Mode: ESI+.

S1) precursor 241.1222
# ABUNDANT [over 50%]
199.1113 [C14H15O+ loss of C2H2O],181.1009 [C14H13+ loss of C2H4O2],183.0801 [C13H11O+ loss of C3H6O],195.1165 [C15H15+ loss of CH2O2],241.1219 [precursor]
# LESS ABUNDANT [15 to 50%]
171.1165 [C13H15+ loss of C3H2O2],129.0696 [C10H9+],223.1115 [C16H15O+ loss of H2O],167.0853 [C13H11+ loss of C3H6O2],205.1009 [C16H13+ loss of 2 H2O]
# LOW ABUNDANCE [up to 15%]
179.0852 [C14H11+ loss of C2H6O2],165.0696 [C13H9+ loss of C3H8O2],155.0853 [C12H11+ loss of C4H6O2],166.0775,143.0853 [C11H11+ loss of C5H6O2],153.0696 [C12H9+ loss of C4H8O2],141.0696 [C11H9+],195.0800 [C14H11O+ loss of C2H6O],213.1272 [C15H17O+ loss of CO],180.0930,185.0957 [C13H13O+ loss of C3H4O],197.0960
Ion formula C16H17O2+; adduct and structure open. RT 3.4 min.

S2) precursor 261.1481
# ABUNDANT [over 50%]
159.0804 [C11H11O+]
# LESS ABUNDANT [15 to 50%]
261.1481 [precursor],225.1273 [C16H17O+ loss of 2 H2O]
# LOW ABUNDANCE [up to 15%]
243.1380 [C16H19O2+ loss of H2O],161.0959 [C11H13O+],147.0803 [C10H11O+],197.1322 [C15H17+ loss of CH2O2 + H2O],215.1430
Ion formula C16H21O3+; adduct and structure open. RT 3.3 min.

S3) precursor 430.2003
# ABUNDANT [over 50%]
229.1545 [C11H21N2O3+],174.0582 [C7H12NO2S+]
# LESS ABUNDANT [15 to 50%]
299.1056 [C13H19N2O4S+]
# LOW ABUNDANCE [up to 15%]
86.0966 [C5H12N+],183.1490 [C10H19N2O+],202.0526 [C8H12NO3S+],116.0707 [C5H10NO2+],271.1104 [C12H19N2O3S+],247.1098,126.0547,382.1986
Likely formula C19H31N3O6S ([M+H]+, ion C19H32N3O6S+). Likely class: Carboxylic acids and derivatives. RT 3.3 min.

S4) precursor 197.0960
# ABUNDANT [over 50%]
197.0957 [precursor]
# LESS ABUNDANT [15 to 50%]
141.0696 [C11H9+ loss of C3H4O],179.0852 [C14H11+ loss of H2O]
# LOW ABUNDANCE [up to 15%]
169.1010 [C13H13+ loss of CO],155.0853 [C12H11+ loss of C2H2O],167.0852 [C13H11+ loss of CH2O],178.0774
Ion formula C14H13O+; adduct and structure open. RT 3.4 min.

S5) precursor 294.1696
# ABUNDANT [over 50%]
197.0957 [C14H13O+ loss of C2H11NO3],169.1010 [C13H13+]
# LESS ABUNDANT [15 to 50%]
141.0695 [C11H9+],199.1113 [C14H15O+ loss of C2H9NO3],179.0852 [C14H11+],155.0853 [C12H11+],129.0696 [C10H9+],181.1008 [C14H13+],171.1166 [C13H15+],195.1167 [C15H15+ loss of CH9NO4],183.0802 [C13H11O+]
# LOW ABUNDANCE [up to 15%]
201.0905 [C13H13O2+ loss of C3H11NO2],143.0853 [C11H11+],167.0853 [C13H11+],223.1116 [C16H15O+ loss of H9NO3],215.1066 [C14H15O2+ loss of C2H9NO2],241.1218 [C16H17O2+ loss of 2 H2O + NH3],165.0695 [C13H9+],131.0489 [C9H7O+],153.0695 [C12H9+],205.1010,117.0696,166.0773,213.1273
Likely formula C16H20O4 ([M+NH4]+, ion C16H24NO4+). RT 3.4 min.

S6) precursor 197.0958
# ABUNDANT [over 50%]
197.0958 [precursor]
# LESS ABUNDANT [15 to 50%]
141.0696 [C11H9+ loss of C3H4O],179.0853 [C14H11+ loss of H2O],155.0853 [C12H11+ loss of C2H2O],169.1010 [C13H13+ loss of CO]
# LOW ABUNDANCE [up to 15%]
131.0852 [C10H11+ loss of C4H2O],129.0697 [C10H9+ loss of C4H4O],178.0778,167.0851,168.0930
Ion formula C14H13O+; adduct and structure open. RT 3.6 min.

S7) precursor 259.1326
# ABUNDANT [over 50%]
241.1219 [C16H17O2+ loss of H2O],199.1114 [C14H15O+ loss of C2H4O2],157.0646 [C11H9O+],259.1327 [precursor]
# LESS ABUNDANT [15 to 50%]
159.0803 [C11H11O+],223.1116 [C16H15O+ loss of 2 H2O],185.0959 [C13H13O+ loss of C3H6O2],213.1270 [C15H17O+ loss of CH2O2],171.0802 [C12H11O+ loss of C4H8O2],197.0958 [C14H13O+ loss of C2H6O2],145.0646 [C10H9O+],195.1166 [C15H15+ loss of CH2O2 + H2O]
# LOW ABUNDANCE [up to 15%]
213.0916 [C14H13O2+ loss of C2H6O],199.0750 [C13H11O2+ loss of C3H8O],184.0878,131.0854 [C10H11+],107.0490 [C7H7O+],157.1009 [C12H13+],195.0802 [C14H11O+ loss of C2H8O2],167.0852 [C13H11+ loss of C3H8O3],129.0696 [C10H9+],173.0961 [C12H13O+ loss of C4H6O2],143.0853 [C11H11+],181.1008 [C14H13+ loss of C2H6O3],155.0852 [C12H11+],194.0723,217.0855 [C13H13O3+ loss of C3H6],201.0910 [C13H13O2+ loss of C3H6O],181.0643 [C13H9O+ loss of C3H10O2],171.1168 [C13H15+ loss of C3H4O3],87.0440 [C4H7O2+],185.1314 [C14H17+ loss of C2H2O3],147.0802 [C10H11O+],91.0541,117.0698,183.0804
Ion formula C16H19O3+; adduct and structure open. RT 3.3 min.

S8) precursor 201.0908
# ABUNDANT [over 50%]
155.0853 [C12H11+ loss of CH2O2]
# LESS ABUNDANT [15 to 50%]
141.0696 [C11H9+ loss of C2H4O2]
# LOW ABUNDANCE [up to 15%]
201.0905 [precursor],153.0695,183.0801
Ion formula C13H13O2+; adduct and structure open. RT 3.4 min.

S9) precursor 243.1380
# ABUNDANT [over 50%]
141.0696 [C11H9+],183.1166 [C14H15+ loss of C2H4O2]
# LESS ABUNDANT [15 to 50%]
197.1322 [C15H17+ loss of CH2O2],155.0853 [C12H11+ loss of C4H8O2]
# LOW ABUNDANCE [up to 15%]
243.1367 [precursor],129.0697 [C10H9+],201.1271 [C14H17O+ loss of C2H2O],225.1273 [C16H17O+ loss of H2O],143.0853 [C11H11+],79.0543 [C6H7+],207.1167 [C16H15+ loss of 2 H2O],169.1013 [C13H13+ loss of C3H6O2],171.0802 [C12H11O+ loss of C4H8O],159.0804 [C11H11O+ loss of C5H8O],105.0697 [C8H9+],81.0699,181.1011,131.0853,91.0541,201.0908,168.0931
Ion formula C16H19O2+; adduct and structure open. RT 3.4 min.
Structure candidates, most likely first: 6-[2-[(E)-3-hydroxybut-1-enyl]phenyl]hex-5-enoic acid, CC(O)C=Cc1ccccc1C=CCCCC(=O)O as [M+H-H2O]+ (0.38) | O=C1CCC2(O1)C1CCC2Cc2ccccc2C1 as [M+H]+ (0.04) | O=C(O)CCC1(O)C2CCC1Cc1ccccc1C2 as [M+H-H2O]+ (0.03) | none of these (0.55)

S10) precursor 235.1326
# ABUNDANT [over 50%]
181.1009 [C14H13+ loss of 3 H2O],165.0908 [C10H13O2+ loss of C4H6O],105.0698 [C8H9+],171.1167 [C13H15+ loss of CH2O2 + H2O]
# LESS ABUNDANT [15 to 50%]
129.0697 [C10H9+],222.0218
# LOW ABUNDANCE [up to 15%]
143.0855 [C11H11+ loss of C3H8O3],171.0805 [C12H11O+ loss of C2H8O2],166.0773 [C13H10+•],133.0647 [C9H9O+],153.0701 [C12H9+ loss of C2H10O3],199.0755,117.0699 [C9H9+],177.0541 [C10H9O3+ loss of C4H10],155.0856 [C12H11+ loss of C2H8O3],169.1006 [C13H13+ loss of CH6O3],217.1227,123.0441,217.0860,83.0492,199.1130
Ion formula C14H19O3+; adduct and structure open. RT 3.5 min.

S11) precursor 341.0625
# ABUNDANT [over 50%]
341.0622 [precursor],172.0425 [C7H10NO2S+],128.0527 [C6H10NS+],206.0270 [C10H8NO2S+],146.0269 [C5H8NO2S+]
# LOW ABUNDANCE [up to 15%]
100.0214 [C4H6NS+],196.0427 [C9H10NO2S+],82.0652 [C5H8N+],136.0392 [C7H6NO2+],94.0651 [C6H8N+],109.0760 [C6H9N2+],153.0000 [C7H5O2S+],95.0729,240.0148 [C10H10NO2S2+],208.0421 [C10H10NO2S+],97.0105 [C5H5S+],144.0478,99.0260,90.0372,102.0371,162.0399,297.0726,314.1494
Likely formula C14H16N2O4S2 ([M+H]+, ion C14H17N2O4S2+). Likely class: Carboxylic acids and derivatives. RT 3.3 min.

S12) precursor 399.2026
# ABUNDANT [over 50%]
109.0759 [C6H9N2+],116.0704 [C5H10NO2+]
# LESS ABUNDANT [15 to 50%]
201.1383 [C13H17N2+],257.1280 [C15H17N2O2+],132.0806 [C9H10N+],256.1440 [C15H18N3O+]
# LOW ABUNDANCE [up to 15%]
372.1918 [C20H26N3O4+ loss of HCN],229.1333 [C14H17N2O+],128.0704 [C6H10NO2+],275.1388 [C15H19N2O3+],222.1599,82.0652,84.0808,120.0805
Likely formula C21H26N4O4 ([M+H]+, ion C21H27N4O4+). Likely class: Carboxylic acids and derivatives. RT 3.4 min.
Structure candidates for C21H26N4O4 [M+H]+, most likely first: N#CCN1CCCC1C(=O)NC(Cc1ccccc1)C(=O)N1CCCC1C(=O)O (in silico) (0.17) | none of these (0.83)

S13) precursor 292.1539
# ABUNDANT [over 50%]
167.0854 [C13H11+],153.0697 [C12H9+],193.1009 [C15H13+ loss of CH9NO4]
# LESS ABUNDANT [15 to 50%]
169.1010 [C13H13+],155.0853 [C12H11+],141.0696 [C11H9+],195.0801 [C14H11O+ loss of C2H11NO3],197.0958 [C14H13O+ loss of C2H9NO3],179.0853 [C14H11+],211.1114 [C15H15O+ loss of CH7NO3]
# LOW ABUNDANCE [up to 15%]
231.1013 [C14H15O3+ loss of C2H7NO],178.0775 [C14H10+•],181.0646 [C13H9O+],185.0958 [C13H13O+],213.0907 [C14H13O2+ loss of C2H9NO2],129.0697 [C10H9+],181.1008 [C14H13+],183.1165 [C14H15+],171.0802 [C12H11O+],154.0775,143.0853 [C11H11+],183.0804 [C13H11O+],157.0646 [C11H9O+],165.0698 [C13H9+],177.0697,152.0618,221.0958,239.1066,201.0907
Ion formula C16H22NO4+; adduct and structure open. RT 3.4 min.

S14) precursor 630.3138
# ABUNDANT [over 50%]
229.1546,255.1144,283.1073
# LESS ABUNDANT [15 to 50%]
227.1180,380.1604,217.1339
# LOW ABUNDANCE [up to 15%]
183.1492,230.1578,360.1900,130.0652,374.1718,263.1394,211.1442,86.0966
No confident match or formula. RT 3.2 min.

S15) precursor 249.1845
# ABUNDANT [over 50%]
249.1845 [precursor]
# LESS ABUNDANT [15 to 50%]
221.1534 [C14H21O2+ loss of C2H4],137.0595 [C8H9O2+],165.0909 [C10H13O2+ loss of C6H12]
# LOW ABUNDANCE [up to 15%]
151.0752 [C9H11O2+ loss of C7H14],207.1377 [C13H19O2+ loss of C3H6],208.1454,85.1012 [C6H13+],161.0959 [C11H13O+ loss of C5H12O],163.0751,123.0439,179.1064
Ion formula C16H25O2+; adduct and structure open. RT 3.6 min.

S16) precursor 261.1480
# ABUNDANT [over 50%]
133.1009 [C10H13+],197.1322 [C15H17+ loss of CH2O2 + H2O]
# LESS ABUNDANT [15 to 50%]
159.0803 [C11H11O+],141.0696 [C11H9+],181.1008 [C14H13+ loss of C2H8O3],171.1165 [C13H15+ loss of C3H6O3],243.1376 [C16H19O2+ loss of H2O],215.1429 [C15H19O+ loss of CH2O2],169.1010 [C13H13+ loss of C3H8O3],129.0696 [C10H9+],155.0853 [C12H11+],113.0595 [C6H9O2+],131.0853 [C10H11+],105.0697 [C8H9+]
# LOW ABUNDANCE [up to 15%]
143.0853 [C11H11+],207.1164 [C16H15+ loss of 3 H2O],117.0696 [C9H9+],225.1272 [C16H17O+ loss of 2 H2O],133.0647 [C9H9O+],217.1220 [C14H17O2+ loss of C2H4O],166.0775,183.1166 [C14H15+ loss of C2H6O3],187.1479 [C14H19+ loss of C2H2O3],173.1322 [C13H17+ loss of C3H4O3],91.0541 [C7H7+],179.0853 [C14H11+ loss of C2H10O3],165.0697,159.1163,145.1009,157.1009
Likely formula C16H20O3 ([M+H]+, ion C16H21O3+). RT 3.6 min.
Structure candidates for C16H20O3 [M+H]+, most likely first: 5-(2-methyl-1-oxo-3,4-dihydronaphthalen-2-yl)pentanoic acid, CC1(CCCCC(=O)O)CCc2ccccc2C1=O (0.06) | Lahorenoic acid A, CC(=O)C=Cc1ccccc1CCCCCC(=O)O (0.05) | none of these (0.89)

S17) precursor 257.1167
# ABUNDANT [over 50%]
197.0958 [C14H13O+ loss of C2H4O2],215.1065 [C14H15O2+ loss of C2H2O],257.1169 [precursor],211.1115 [C15H15O+ loss of CH2O2],195.0802 [C14H11O+ loss of C2H6O2],239.1064 [C16H15O2+ loss of H2O],193.1009 [C15H13+ loss of CH2O2 + H2O]
# LESS ABUNDANT [15 to 50%]
187.1115 [C13H15O+ loss of C3H2O2],169.1010 [C13H13+ loss of C3H4O3],199.0749 [C13H11O2+ loss of C3H6O],179.0853,155.0853 [C12H11+],87.0440,141.0696,183.1164 [C14H15+ loss of C2H2O3],171.0803 [C12H11O+ loss of C4H6O2],145.0646 [C10H9O+]
# LOW ABUNDANCE [up to 15%]
183.0801 [C13H11O+ loss of C3H6O2],167.0855 [C13H11+ loss of C3H6O3],157.0647 [C11H9O+],221.0958 [C16H13O+ loss of 2 H2O],178.0776 [C14H10+•],159.0803 [C11H11O+ loss of C5H6O2],143.0854 [C11H11+],129.0697 [C10H9+],153.0696,173.0591 [C11H9O2+ loss of C5H8O],115.0389,99.0439,182.0726,169.0640 [C12H9O+ loss of C4H8O2],181.1009,181.0647,165.0696 [C13H9+ loss of C3H8O3],154.0775,158.0725
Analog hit: 8-hydroxy-3-(4-oxopentyl)-3,4-dihydroisochromen-1-one | CC(=O)CCCC1Cc2cccc(O)c2C(=O)O1 | [M+H-H2O]+ | delta +26.0157 | +C2H2. Ion formula C16H17O3+. The link is tentative. RT 3.5 min.

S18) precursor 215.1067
# ABUNDANT [over 50%]
169.1011 [C13H13+ loss of CH2O2]
# LESS ABUNDANT [15 to 50%]
155.0854 [C12H11+ loss of C2H4O2],141.0696 [C11H9+ loss of C3H6O2],197.0958 [C14H13O+ loss of H2O],179.0852 [C14H11+ loss of 2 H2O]
# LOW ABUNDANCE [up to 15%]
215.1052 [precursor],129.0698 [C10H9+ loss of C4H6O2],117.0697 [C9H9+ loss of C5H6O2],167.0856,154.0775,187.1091
Ion formula C14H15O2+; adduct and structure open. RT 3.4 min.

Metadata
Organism: Pseudomonas
MS platform: Q Exactive
Study design: Bioactivity-guided fractionation of a crude Pseudomonas extract. The extract was separated by solid-phase extraction steps and numbered fractions, which were analysed by LC-MS/MS.
Project: Fractions Pseudomonas
MassIVE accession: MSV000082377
